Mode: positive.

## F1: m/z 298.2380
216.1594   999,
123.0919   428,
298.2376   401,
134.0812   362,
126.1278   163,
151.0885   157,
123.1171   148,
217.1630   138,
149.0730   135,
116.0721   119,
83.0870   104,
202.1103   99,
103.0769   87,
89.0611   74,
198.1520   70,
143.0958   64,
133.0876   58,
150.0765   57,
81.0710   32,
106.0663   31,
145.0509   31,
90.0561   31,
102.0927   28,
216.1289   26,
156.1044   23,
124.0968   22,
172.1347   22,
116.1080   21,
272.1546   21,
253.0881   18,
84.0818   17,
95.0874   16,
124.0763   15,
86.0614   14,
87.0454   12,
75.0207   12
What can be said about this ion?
Composition C17H32NO3+; not identified further. Confidence 0.97. RT = 2.6 min.
Peaks: m/z 83.0870 C6H11+; m/z 103.0769 C5H11O2+; m/z 116.0721 C5H10NO2+; m/z 123.1171 C9H15+; m/z 126.1278 C8H16N+; m/z 134.0812 C5H12NO3+; m/z 216.1594 C11H22NO3+; m/z 298.2376 C17H32NO3+ precursor

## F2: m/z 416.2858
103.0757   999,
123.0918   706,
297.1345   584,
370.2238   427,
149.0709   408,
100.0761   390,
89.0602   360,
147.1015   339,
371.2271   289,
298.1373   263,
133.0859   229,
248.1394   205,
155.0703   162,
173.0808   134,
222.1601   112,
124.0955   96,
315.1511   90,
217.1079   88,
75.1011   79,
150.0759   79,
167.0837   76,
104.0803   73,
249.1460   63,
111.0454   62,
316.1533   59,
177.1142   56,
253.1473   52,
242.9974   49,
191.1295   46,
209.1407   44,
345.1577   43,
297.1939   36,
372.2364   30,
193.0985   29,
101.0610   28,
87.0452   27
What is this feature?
Composition C18H42NO9+; not identified further. Confidence 0.98. RT = 2.9 min.
Peaks: m/z 89.0602 C4H9O2+; m/z 103.0757 C5H11O2+; m/z 111.0454 C6H7O2+; m/z 147.1015 C7H15O3+; m/z 177.1142 C8H17O4+; m/z 191.1295 C9H19O4+; m/z 217.1079 C10H17O5+; m/z 371.2271 C16H35O9+

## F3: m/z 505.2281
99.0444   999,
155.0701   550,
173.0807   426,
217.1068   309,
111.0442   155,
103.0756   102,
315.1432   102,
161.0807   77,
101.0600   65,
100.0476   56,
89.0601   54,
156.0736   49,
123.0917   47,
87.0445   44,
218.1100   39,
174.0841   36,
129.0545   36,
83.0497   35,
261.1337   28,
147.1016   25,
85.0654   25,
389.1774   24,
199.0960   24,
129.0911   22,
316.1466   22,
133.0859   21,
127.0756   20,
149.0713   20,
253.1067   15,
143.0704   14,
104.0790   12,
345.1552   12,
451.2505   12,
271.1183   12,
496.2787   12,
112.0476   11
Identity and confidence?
Composition C23H37O12+; not identified further. Class: Carboxylic acids and derivatives. Confidence 0.96. RT = 4.3 min.
Peaks: m/z 87.0445 C4H7O2+; m/z 89.0601 C4H9O2+; m/z 99.0444 C5H7O2+; m/z 101.0600 C5H9O2+; m/z 103.0756 C5H11O2+; m/z 111.0442 C6H7O2+; m/z 161.0807 C7H13O4+; m/z 217.1068 C10H17O5+; m/z 315.1432 C15H23O7+

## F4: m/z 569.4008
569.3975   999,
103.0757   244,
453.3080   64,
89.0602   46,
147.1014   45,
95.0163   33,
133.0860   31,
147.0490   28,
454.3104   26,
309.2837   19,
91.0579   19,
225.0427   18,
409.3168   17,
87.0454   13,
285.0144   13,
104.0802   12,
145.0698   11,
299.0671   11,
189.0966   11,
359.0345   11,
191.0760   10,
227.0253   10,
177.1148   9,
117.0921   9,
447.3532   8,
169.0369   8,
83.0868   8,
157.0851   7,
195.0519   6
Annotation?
Likely formula C30H58O8 ([M+Na]+, ion C30H58NaO8+). Another ion of the same compound would help confirm this. Confidence 0.91. RT = 8.3 min.
Peaks: m/z 87.0454 C4H7O2+; m/z 103.0757 C5H11O2+; m/z 147.1014 C7H15O3+; m/z 409.3168 C21H45O7+; m/z 569.3975 C30H58NaO8+ precursor

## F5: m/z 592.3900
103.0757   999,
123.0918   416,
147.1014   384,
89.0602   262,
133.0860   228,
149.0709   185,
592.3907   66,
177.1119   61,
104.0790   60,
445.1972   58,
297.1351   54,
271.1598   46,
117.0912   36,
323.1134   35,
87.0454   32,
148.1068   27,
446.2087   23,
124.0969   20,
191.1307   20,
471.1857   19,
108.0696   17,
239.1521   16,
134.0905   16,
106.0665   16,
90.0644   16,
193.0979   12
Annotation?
Composition C26H58NO13+; not identified further. Another ion of the same compound would help confirm this. Confidence 0.93. RT = 3.2 min.
Peaks: m/z 89.0602 C4H9O2+; m/z 103.0757 C5H11O2+; m/z 147.1014 C7H15O3+; m/z 177.1119 C8H17O4+; m/z 297.1351 C15H21O6+; m/z 592.3907 C26H58NO13+ precursor

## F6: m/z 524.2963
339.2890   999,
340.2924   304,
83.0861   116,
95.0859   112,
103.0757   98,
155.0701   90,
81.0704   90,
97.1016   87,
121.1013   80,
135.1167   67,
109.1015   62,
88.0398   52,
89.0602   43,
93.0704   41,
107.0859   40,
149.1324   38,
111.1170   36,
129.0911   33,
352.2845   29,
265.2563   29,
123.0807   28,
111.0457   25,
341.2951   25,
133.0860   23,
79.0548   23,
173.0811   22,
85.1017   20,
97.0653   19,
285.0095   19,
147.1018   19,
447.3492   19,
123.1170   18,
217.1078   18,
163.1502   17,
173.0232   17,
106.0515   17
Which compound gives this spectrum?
Composition C24H47NO9P+; not identified further. Confidence 1.00. RT = 6.0 min.
Peaks: m/z 81.0704 C6H9+; m/z 83.0861 C6H11+; m/z 88.0398 C3H6NO2+; m/z 89.0602 C4H9O2+; m/z 93.0704 C7H9+; m/z 95.0859 C7H11+; m/z 97.1016 C7H13+; m/z 103.0757 C5H11O2+; m/z 109.1015 C8H13+; m/z 121.1013 C9H13+; m/z 135.1167 C10H15+; m/z 339.2890 C21H39O3+

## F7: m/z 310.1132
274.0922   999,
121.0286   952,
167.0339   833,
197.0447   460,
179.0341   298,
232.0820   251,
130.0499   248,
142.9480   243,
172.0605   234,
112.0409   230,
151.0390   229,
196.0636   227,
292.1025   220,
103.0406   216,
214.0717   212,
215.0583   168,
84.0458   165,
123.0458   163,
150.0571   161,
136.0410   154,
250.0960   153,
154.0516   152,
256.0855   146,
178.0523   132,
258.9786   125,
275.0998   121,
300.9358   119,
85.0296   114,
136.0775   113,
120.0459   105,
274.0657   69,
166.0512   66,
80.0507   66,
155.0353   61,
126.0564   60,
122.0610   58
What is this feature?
N-acetylneuraminate, C11H19NO9, [M+H]+, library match (level 2). SMILES CC(O)=NC1C(O)CC(O)(C(=O)O)OC1C(O)C(O)CO Could also be Aceneuramic acid (CC(=O)NC(C(O)CC(=O)C(=O)O)C(O)C(O)C(O)CO). RT = 0.4 min.
Peaks: m/z 80.0507 C5H6N+; m/z 84.0458 C4H6NO+; m/z 85.0296 C4H5O2+; m/z 103.0406 C4H7O3+; m/z 112.0409 C5H6NO2+; m/z 120.0459 C7H6NO+; m/z 121.0286 C7H5O2+; m/z 122.0610 C7H8NO+; m/z 123.0458 C7H7O2+; m/z 126.0564 C6H8NO2+; m/z 130.0499 C5H8NO3+; m/z 136.0410 C7H6NO2+; m/z 150.0571 C8H8NO2+; m/z 151.0390 C8H7O3+; m/z 154.0516 C7H8NO3+; m/z 155.0353 C7H7O4+; m/z 166.0512 C8H8NO3+; m/z 167.0339 C8H7O4+; m/z 172.0605 C7H10NO4+; m/z 178.0523 C9H8NO3+; m/z 179.0341 C9H7O4+; m/z 197.0447 C9H9O5+; m/z 214.0717 C9H12NO5+; m/z 232.0820 C9H14NO6+; m/z 274.0922 C11H16NO7+; m/z 292.1025 C11H18NO8+

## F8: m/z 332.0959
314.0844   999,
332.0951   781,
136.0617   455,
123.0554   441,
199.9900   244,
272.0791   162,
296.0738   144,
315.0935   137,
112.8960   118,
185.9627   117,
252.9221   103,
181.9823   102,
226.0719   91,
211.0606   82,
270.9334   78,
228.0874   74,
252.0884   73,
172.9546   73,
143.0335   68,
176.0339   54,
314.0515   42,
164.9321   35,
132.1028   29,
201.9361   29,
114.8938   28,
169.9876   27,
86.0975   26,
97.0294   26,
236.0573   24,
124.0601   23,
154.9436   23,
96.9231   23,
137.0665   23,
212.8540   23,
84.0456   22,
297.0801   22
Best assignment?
Likely formula C11H19NO9 ([M+Na]+, ion C11H19NNaO9+). Confidence 0.97. RT = 0.4 min.
Peaks: m/z 136.0617 C4H10NO4+; m/z 185.9627 C3HNNaO7+; m/z 226.0719 C10H12NO5+; m/z 272.0791 C11H14NO7+; m/z 314.0844 C11H17NNaO8+; m/z 332.0951 C11H19NNaO9+ precursor
Chance of each structure for C11H19NO9 [M+Na]+: N-acetylneuraminate, CC(=O)NC1C(O)CC(O)(C(=O)O)OC1C(O)C(O)CO 0.32; something else 0.68

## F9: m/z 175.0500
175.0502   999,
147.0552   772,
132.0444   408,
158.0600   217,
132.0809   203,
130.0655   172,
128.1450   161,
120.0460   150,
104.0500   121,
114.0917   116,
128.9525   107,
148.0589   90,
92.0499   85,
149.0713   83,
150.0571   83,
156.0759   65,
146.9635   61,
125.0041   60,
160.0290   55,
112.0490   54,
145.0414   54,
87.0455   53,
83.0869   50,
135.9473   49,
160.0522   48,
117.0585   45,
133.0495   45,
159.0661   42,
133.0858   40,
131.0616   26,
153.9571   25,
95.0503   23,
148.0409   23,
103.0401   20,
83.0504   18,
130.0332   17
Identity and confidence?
Likely formula C9H6N2O2 ([M+H]+, ion C9H7N2O2+). Confidence 0.94. RT = 2.8 min.
Peaks: m/z 92.0499 C6H6N+; m/z 104.0500 C7H6N+; m/z 120.0460 C7H6NO+; m/z 132.0444 C8H6NO+; m/z 145.0414 C8H5N2O+; m/z 147.0552 C8H7N2O+; m/z 175.0502 C9H7N2O2+ precursor

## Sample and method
Sample origin: Homo sapiens
MS platform: Q Exactive
Study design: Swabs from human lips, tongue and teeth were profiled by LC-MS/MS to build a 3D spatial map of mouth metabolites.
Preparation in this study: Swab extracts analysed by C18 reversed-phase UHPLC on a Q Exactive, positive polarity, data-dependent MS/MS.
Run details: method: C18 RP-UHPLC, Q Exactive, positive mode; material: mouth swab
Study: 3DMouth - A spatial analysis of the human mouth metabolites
Keywords: Human, Swab, Mouth, Teeth
